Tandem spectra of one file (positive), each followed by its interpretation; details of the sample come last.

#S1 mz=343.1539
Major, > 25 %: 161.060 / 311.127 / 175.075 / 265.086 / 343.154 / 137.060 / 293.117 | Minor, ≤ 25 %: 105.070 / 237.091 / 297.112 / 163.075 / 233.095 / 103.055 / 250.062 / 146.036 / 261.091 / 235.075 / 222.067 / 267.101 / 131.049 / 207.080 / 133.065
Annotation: Composition C20H23O5+; not identified further. (p = 1.00). Energy setting: 27.5.
Peak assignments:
  m/z 103.055 C8H7+
  m/z 105.070 C8H9+
  m/z 131.049 C9H7O+
  m/z 133.065 C9H9O+
  m/z 137.060 C8H9O2+
  m/z 146.036 C9H6O2+•
  m/z 161.060 C10H9O2+
  m/z 163.075 C10H11O2+
  m/z 175.075 C11H11O2+
  m/z 207.080 C15H11O+
  m/z 222.067 C15H10O2+•
  m/z 233.095 C17H13O+
  m/z 237.091 C16H13O2+
  m/z 261.091 C18H13O2+
  m/z 265.086 C17H13O3+
  m/z 267.101 C17H15O3+
  m/z 293.117 C19H17O3+
  m/z 297.112 C18H17O4+
  m/z 311.127 C19H19O4+
  m/z 343.154 precursor

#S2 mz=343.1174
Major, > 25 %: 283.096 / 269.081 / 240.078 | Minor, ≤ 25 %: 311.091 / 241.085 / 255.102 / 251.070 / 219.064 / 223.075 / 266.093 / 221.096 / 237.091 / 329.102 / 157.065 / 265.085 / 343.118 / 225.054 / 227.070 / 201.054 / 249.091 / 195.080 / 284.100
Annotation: Composition C19H19O6+; not identified further. (p = 0.99). Energy setting: 27.5.
Peak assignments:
  m/z 157.065 C11H9O+
  m/z 195.080 C14H11O+
  m/z 221.096 C16H13O+
  m/z 223.075 C15H11O2+
  m/z 225.054 C14H9O3+
  m/z 227.070 C14H11O3+
  m/z 237.091 C16H13O2+
  m/z 240.078 C15H12O3+•
  m/z 249.091 C17H13O2+
  m/z 251.070 C16H11O3+
  m/z 255.102 C16H15O3+
  m/z 265.085 C17H13O3+
  m/z 269.081 C16H13O4+
  m/z 283.096 C17H15O4+
  m/z 311.091 C18H15O5+
  m/z 329.102 C18H17O6+
  m/z 343.118 precursor

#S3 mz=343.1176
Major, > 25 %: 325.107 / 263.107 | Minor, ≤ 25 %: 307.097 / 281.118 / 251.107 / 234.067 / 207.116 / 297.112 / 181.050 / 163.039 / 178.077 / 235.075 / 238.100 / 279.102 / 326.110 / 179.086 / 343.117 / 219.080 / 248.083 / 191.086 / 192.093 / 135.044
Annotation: Composition C19H19O6+; not identified further. (p = 1.00). Energy setting: 27.5.
Peak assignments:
  m/z 135.044 C8H7O2+
  m/z 163.039 C9H7O3+
  m/z 179.086 C14H11+
  m/z 181.050 C9H9O4+
  m/z 191.086 C15H11+
  m/z 207.116 C16H15+
  m/z 219.080 C16H11O+
  m/z 234.067 C16H10O2+•
  m/z 235.075 C16H11O2+
  m/z 251.107 C17H15O2+
  m/z 263.107 C18H15O2+
  m/z 279.102 C18H15O3+
  m/z 281.118 C18H17O3+
  m/z 297.112 C18H17O4+
  m/z 307.097 C19H15O4+
  m/z 325.107 C19H17O5+
  m/z 343.117 precursor

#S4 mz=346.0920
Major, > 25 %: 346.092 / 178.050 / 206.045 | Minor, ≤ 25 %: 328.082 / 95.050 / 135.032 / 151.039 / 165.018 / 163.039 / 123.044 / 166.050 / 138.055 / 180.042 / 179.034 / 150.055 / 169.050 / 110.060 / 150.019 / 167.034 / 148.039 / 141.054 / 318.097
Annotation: Ion C17H16NO7+, likely [M+H]+ of C17H15NO7; structure open. (p = 0.90). Energy setting: 27.5.
Peak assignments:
  m/z 95.050 C6H7O+
  m/z 110.060 C6H8NO+
  m/z 123.044 C7H7O2+
  m/z 135.032 C7H5NO2+•
  m/z 138.055 C7H8NO2+
  m/z 150.019 C7H4NO3+
  m/z 150.055 C8H8NO2+
  m/z 151.039 C8H7O3+
  m/z 163.039 C9H7O3+
  m/z 165.018 C8H5O4+
  m/z 166.050 C8H8NO3+
  m/z 167.034 C8H7O4+
  m/z 169.050 C8H9O4+
  m/z 178.050 C9H8NO3+
  m/z 179.034 C9H7O4+
  m/z 206.045 C10H8NO4+
  m/z 328.082 C17H14NO6+
  m/z 346.092 precursor

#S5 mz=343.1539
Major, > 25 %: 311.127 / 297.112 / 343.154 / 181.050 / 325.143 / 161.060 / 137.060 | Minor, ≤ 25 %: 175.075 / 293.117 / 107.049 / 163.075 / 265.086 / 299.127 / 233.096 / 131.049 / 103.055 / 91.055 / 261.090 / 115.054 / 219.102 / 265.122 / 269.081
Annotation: Composition C20H23O5+; not identified further. (p = 1.00). Energy setting: 27.5.
Peak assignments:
  m/z 91.055 C7H7+
  m/z 103.055 C8H7+
  m/z 107.049 C7H7O+
  m/z 115.054 C9H7+
  m/z 131.049 C9H7O+
  m/z 137.060 C8H9O2+
  m/z 161.060 C10H9O2+
  m/z 163.075 C10H11O2+
  m/z 175.075 C11H11O2+
  m/z 181.050 C9H9O4+
  m/z 219.102 C13H15O3+
  m/z 233.096 C17H13O+
  m/z 261.090 C18H13O2+
  m/z 265.086 C17H13O3+
  m/z 265.122 C18H17O2+
  m/z 269.081 C16H13O4+
  m/z 293.117 C19H17O3+
  m/z 297.112 C18H17O4+
  m/z 299.127 C18H19O4+
  m/z 311.127 C19H19O4+
  m/z 325.143 C20H21O4+
  m/z 343.154 precursor

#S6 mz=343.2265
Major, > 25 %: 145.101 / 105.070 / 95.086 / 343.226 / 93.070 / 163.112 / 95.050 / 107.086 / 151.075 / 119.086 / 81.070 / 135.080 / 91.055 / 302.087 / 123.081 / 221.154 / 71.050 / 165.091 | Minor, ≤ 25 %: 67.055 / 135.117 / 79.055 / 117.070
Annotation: Composition C22H31O3+; not identified further. (p = 1.00). Energy setting: 27.5.
Peak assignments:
  m/z 67.055 C5H7+
  m/z 71.050 C4H7O+
  m/z 79.055 C6H7+
  m/z 81.070 C6H9+
  m/z 91.055 C7H7+
  m/z 93.070 C7H9+
  m/z 95.050 C6H7O+
  m/z 95.086 C7H11+
  m/z 105.070 C8H9+
  m/z 107.086 C8H11+
  m/z 117.070 C9H9+
  m/z 119.086 C9H11+
  m/z 123.081 C8H11O+
  m/z 135.080 C9H11O+
  m/z 135.117 C10H15+
  m/z 145.101 C11H13+
  m/z 151.075 C9H11O2+
  m/z 163.112 C11H15O+
  m/z 165.091 C10H13O2+
  m/z 221.154 C14H21O2+
  m/z 343.226 precursor

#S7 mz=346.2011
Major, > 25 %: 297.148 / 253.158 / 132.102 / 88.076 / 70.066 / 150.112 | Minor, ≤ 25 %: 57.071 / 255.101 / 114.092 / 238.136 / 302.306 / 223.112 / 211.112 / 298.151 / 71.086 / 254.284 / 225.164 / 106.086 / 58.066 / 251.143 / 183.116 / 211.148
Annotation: Composition C20H28NO4+; not identified further. (p = 0.98). Energy setting: 27.5.
Peak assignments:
  m/z 57.071 C4H9+
  m/z 71.086 C5H11+
  m/z 150.112 C6H16NO3+
  m/z 183.116 C14H15+
  m/z 211.112 C15H15O+
  m/z 225.164 C17H21+
  m/z 251.143 C18H19O+
  m/z 253.158 C18H21O+
  m/z 297.148 C19H21O3+

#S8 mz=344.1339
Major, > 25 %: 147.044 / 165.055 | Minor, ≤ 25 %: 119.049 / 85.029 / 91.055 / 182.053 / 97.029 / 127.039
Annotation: Ion C15H22NO8+, likely [M+NH4]+ of C15H18O8; structure open. Class: Organooxygen compounds. (p = 0.99). Energy setting: 27.5.
Peak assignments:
  m/z 85.029 C4H5O2+
  m/z 91.055 C7H7+
  m/z 119.049 C8H7O+
  m/z 147.044 C9H7O2+
  m/z 165.055 C9H9O3+

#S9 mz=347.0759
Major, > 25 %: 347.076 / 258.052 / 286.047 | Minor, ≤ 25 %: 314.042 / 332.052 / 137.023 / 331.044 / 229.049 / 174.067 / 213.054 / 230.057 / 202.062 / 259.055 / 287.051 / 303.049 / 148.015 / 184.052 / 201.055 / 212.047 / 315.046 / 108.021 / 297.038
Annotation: Ion C17H15O8+, likely [M+H]+ of C17H14O8; structure open. (p = 0.98). Energy setting: 27.5.
Peak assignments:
  m/z 137.023 C7H5O3+
  m/z 213.054 C13H9O3+
  m/z 229.049 C13H9O4+
  m/z 258.052 C14H10O5+•
  m/z 286.047 C15H10O6+•
  m/z 314.042 C16H10O7+•
  m/z 331.044 C16H11O8+
  m/z 332.052 C16H12O8+•
  m/z 347.076 precursor

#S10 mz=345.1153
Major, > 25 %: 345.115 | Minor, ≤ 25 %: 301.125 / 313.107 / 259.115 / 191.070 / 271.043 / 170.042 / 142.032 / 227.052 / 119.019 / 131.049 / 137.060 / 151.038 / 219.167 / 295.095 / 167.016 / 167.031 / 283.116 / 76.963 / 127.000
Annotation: Ion C13H22NaO9+, likely [M+Na]+ of C13H22O9; structure open. (p = 0.92). Energy setting: 27.5.
Peak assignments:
  m/z 131.049 C9H7O+
  m/z 137.060 C8H9O2+
  m/z 151.038 C8H7O3+
  m/z 191.070 C11H11O3+
  m/z 259.115 C10H20NaO6+
  m/z 271.043 C9H12NaO8+
  m/z 301.125 C12H22NaO7+
  m/z 345.115 precursor
Chance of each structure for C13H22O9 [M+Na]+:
  CCCCOC1OC(COC(=O)CC(=O)O)C(O)C(O)C1O (in silico) 0.16
  CC(C)COC1OC(COC(=O)CC(=O)O)C(O)C(O)C1O (in silico) 0.04
  CCC(C)OC1OC(COC(=O)CC(=O)O)C(O)C(O)C1O (in silico) 0.03
  something else 0.77

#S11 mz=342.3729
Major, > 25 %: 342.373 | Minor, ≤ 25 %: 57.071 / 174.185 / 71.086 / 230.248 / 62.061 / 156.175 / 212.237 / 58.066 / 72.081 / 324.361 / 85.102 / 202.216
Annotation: Ion C22H48NO+, likely [M+H]+ of C22H47NO; structure open. Class: Organonitrogen compounds. (p = 0.98). Energy setting: 27.5.
Peak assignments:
  m/z 57.071 C4H9+
  m/z 58.066 C3H8N+
  m/z 62.061 C2H8NO+
  m/z 71.086 C5H11+
  m/z 72.081 C4H10N+
  m/z 85.102 C6H13+
  m/z 156.175 C10H22N+
  m/z 174.185 C10H24NO+
  m/z 202.216 C12H28NO+
  m/z 212.237 C14H30N+
  m/z 230.248 C14H32NO+
  m/z 342.373 precursor
Chance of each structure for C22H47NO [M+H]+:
  CCCCCCCCCCCCN(CCO)CCCCCCCC (in silico) 0.11
  something else 0.89

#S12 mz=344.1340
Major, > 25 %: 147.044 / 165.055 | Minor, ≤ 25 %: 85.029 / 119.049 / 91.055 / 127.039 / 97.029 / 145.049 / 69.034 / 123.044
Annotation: Ion C15H22NO8+, likely [M+NH4]+ of C15H18O8; structure open. Class: Organooxygen compounds. (p = 0.98). Energy setting: 27.5.
Peak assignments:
  m/z 85.029 C4H5O2+
  m/z 91.055 C7H7+
  m/z 119.049 C8H7O+
  m/z 127.039 C6H7O3+
  m/z 147.044 C9H7O2+
  m/z 165.055 C9H9O3+
